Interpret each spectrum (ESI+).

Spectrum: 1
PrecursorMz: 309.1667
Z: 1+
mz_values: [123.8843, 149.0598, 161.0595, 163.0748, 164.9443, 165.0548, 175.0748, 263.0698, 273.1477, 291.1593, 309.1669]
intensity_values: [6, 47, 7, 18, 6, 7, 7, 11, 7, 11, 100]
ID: Composition C15H26NaO5+; not identified further. This ion alone may not settle the call. Estimated probability 0.90. RT = 162 s

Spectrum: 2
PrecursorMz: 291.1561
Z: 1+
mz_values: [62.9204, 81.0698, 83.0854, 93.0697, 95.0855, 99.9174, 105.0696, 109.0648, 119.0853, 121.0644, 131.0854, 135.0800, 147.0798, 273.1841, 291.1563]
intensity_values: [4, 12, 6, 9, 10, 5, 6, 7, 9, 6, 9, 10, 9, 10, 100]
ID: Composition C15H24NaO4+; not identified further. This ion alone may not settle the call. Estimated probability 0.97. RT = 296 s

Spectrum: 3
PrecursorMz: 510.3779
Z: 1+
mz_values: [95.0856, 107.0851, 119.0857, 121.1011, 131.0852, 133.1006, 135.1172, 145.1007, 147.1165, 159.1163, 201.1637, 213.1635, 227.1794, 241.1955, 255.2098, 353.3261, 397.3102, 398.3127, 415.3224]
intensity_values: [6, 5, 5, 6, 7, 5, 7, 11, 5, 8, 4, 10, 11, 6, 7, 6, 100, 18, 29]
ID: Fragments: 397.3102 C27H41O2+, 255.2098 C19H27+, 227.1794 C17H23+, 213.1635 C16H21+, 159.1163 C12H15+, 145.1007 C11H13+. Ion C29H52NO6+, likely [M+NH4]+ of C29H48O6; structure open. Estimated probability 0.98. RT = 371 s

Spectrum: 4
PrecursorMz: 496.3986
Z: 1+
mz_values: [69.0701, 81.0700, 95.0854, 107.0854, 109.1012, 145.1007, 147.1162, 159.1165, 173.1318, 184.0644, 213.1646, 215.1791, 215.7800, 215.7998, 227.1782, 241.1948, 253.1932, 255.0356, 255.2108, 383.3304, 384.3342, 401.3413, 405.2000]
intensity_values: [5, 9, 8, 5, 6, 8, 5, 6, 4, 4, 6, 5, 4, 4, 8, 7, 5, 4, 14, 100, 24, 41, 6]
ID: Fragment formulas: 401.3413 C27H45O2+, 383.3304 C27H43O+, 255.2108 C19H27+. Ion C29H54NO5+, likely [M+NH4]+ of C29H50O5; structure open. Estimated probability 0.97. RT = 381 s

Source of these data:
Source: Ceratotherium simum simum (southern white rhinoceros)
Instrument: Q Exactive
Sample: latitude and longitude as deposited: 32.88 N, 117.23 W; sex: female; setting: zoo; health: healthy; material: feces; extract: methanol-water (1:1); method: C18 reverse phase, positive ESI, Q Exactive
Project: SD Zoo - Rhino fecal samples 2019
Repository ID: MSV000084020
